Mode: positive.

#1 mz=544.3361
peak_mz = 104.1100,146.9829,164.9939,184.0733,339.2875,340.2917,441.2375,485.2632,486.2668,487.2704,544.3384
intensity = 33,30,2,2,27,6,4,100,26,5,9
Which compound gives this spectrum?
The ion is C26H52NNaO7P+. Likely class: Glycerophospholipids. Retention time: 6.2 min.
Peak assignments: m/z 544.3384 precursor | m/z 485.2632 C23H43NaO7P+ (C3H9N lost) | m/z 339.2875 C19H40NaO3+ | m/z 146.9829 C2H5NaO4P+

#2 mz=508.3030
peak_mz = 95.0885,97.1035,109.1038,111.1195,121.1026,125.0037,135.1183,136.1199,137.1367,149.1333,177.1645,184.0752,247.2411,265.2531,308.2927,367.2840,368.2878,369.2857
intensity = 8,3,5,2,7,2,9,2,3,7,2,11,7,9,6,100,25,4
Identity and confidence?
The ion is C24H47NO8P+. Likely class: Glycerophospholipids. Retention time: 6.3 min.
Peak assignments: m/z 367.2840 C22H39O4+ (C2H8NO4P lost) | m/z 265.2531 C18H33O+ | m/z 184.0752 C5H15NO4P+ | m/z 149.1333 C11H17+ | m/z 135.1183 C10H15+ | m/z 121.1026 C9H13+

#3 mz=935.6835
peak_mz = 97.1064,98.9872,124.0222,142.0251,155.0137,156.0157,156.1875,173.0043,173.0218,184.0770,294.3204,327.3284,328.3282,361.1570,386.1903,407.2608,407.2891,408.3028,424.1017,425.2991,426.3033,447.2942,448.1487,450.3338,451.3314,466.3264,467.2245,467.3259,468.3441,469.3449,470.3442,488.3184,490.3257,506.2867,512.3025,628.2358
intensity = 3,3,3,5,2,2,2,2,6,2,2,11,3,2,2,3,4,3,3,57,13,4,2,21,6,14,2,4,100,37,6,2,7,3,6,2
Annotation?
The ion is C46H101N2O12P2+. Retention time: 6.7 min.
Peak assignments: m/z 327.3284 C21H43O2+ | m/z 173.0218 C3H10O6P+

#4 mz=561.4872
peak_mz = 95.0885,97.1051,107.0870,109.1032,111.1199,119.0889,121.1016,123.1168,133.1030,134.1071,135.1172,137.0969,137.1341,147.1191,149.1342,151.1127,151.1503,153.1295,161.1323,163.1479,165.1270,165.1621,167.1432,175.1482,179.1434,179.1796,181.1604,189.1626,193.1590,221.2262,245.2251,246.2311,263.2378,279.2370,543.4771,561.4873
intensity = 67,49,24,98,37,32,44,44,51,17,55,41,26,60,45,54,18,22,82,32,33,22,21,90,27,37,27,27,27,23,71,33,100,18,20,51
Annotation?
The ion is C36H65O4+. Retention time: 7.4 min.
Peak assignments: m/z 561.4873 precursor | m/z 543.4771 C36H63O3+ (H2O lost) | m/z 263.2378 C18H31O+ | m/z 221.2262 C16H29+ | m/z 193.1590 C13H21O+ | m/z 181.1604 C12H21O+ | m/z 179.1796 C13H23+ | m/z 179.1434 C12H19O+ | m/z 175.1482 C13H19+ | m/z 167.1432 C11H19O+ | m/z 163.1479 C12H19+ | m/z 161.1323 C12H17+ | m/z 151.1127 C10H15O+ | m/z 149.1342 C11H17+ | m/z 137.1341 C10H17+ | m/z 137.0969 C9H13O+ | m/z 135.1172 C10H15+ | m/z 133.1030 C10H13+ | m/z 123.1168 C9H15+ | m/z 121.1016 C9H13+ | m/z 107.0870 C8H11+

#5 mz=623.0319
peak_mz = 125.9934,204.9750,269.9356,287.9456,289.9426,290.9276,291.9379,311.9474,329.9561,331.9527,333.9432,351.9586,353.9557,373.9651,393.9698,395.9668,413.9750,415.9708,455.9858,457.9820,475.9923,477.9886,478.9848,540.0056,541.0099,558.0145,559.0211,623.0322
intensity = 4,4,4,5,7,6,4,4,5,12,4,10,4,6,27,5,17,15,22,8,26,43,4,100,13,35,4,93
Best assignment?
No confident match or formula. Retention time: 8.7 min.

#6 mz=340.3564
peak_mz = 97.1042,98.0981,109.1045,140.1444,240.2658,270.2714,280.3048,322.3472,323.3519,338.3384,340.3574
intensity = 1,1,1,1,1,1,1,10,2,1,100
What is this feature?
C22H46NO+; most likely C22H45NO as [M+H]+. No structure assigned. Retention time: 9.5 min.
Ranked candidates for C22H45NO [M+H]+: 2-[[(Z)-icos-11-enyl]amino]ethanol, CCCCCCCCC=CCCCCCCCCCCNCCO: 0.28 | 3-(nonadec-1-enylamino)propan-1-ol, CCCCCCCCCCCCCCCCCC=CNCCCO: 0.06 | CCCCCCCCCCCCCCCCC1CCC(O)C(C)N1 (in silico): 0.03 | not listed: 0.63
Peak assignments: m/z 340.3574 precursor | m/z 322.3472 C22H44N+ (H2O lost) | m/z 140.1444 C9H18N+

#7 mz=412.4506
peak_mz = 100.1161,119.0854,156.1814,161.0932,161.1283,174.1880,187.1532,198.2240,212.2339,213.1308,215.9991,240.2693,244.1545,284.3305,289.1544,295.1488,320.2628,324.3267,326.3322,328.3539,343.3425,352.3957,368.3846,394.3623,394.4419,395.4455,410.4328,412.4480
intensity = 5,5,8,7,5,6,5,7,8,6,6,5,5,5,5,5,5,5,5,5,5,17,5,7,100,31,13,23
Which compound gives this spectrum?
The ion is C27H58NO+. Retention time: 9.6 min.
Peak assignments: m/z 394.4419 C27H56N+ (H2O lost) | m/z 352.3957 C24H50N+ (C3H8O lost) | m/z 240.2693 C16H34N+ (C11H24O lost)

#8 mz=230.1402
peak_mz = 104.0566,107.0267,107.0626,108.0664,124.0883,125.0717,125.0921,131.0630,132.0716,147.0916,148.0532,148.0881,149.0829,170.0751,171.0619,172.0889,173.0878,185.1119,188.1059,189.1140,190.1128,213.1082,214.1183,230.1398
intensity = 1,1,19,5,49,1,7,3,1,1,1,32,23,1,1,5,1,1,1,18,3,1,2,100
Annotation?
The ion is C12H16N5+. Likely class: Diazines. Retention time: 12.3 min.
Peak assignments: m/z 230.1398 precursor | m/z 189.1140 C10H13N4+ (C2H3N lost) | m/z 172.0889 C10H10N3+ (C2H6N2 lost) | m/z 149.0829 C7H9N4+ (C5H7N lost) | m/z 148.0881 C8H10N3+ (C4H6N2 lost) | m/z 124.0883 C6H10N3+ (C6H6N2 lost)

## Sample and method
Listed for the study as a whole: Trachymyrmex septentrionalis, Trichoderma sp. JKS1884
MS platform: maXis
This injection: time: day 0; treatment: PBS control; material: ants; extract: dichloromethane:methanol 2:1
Dataset: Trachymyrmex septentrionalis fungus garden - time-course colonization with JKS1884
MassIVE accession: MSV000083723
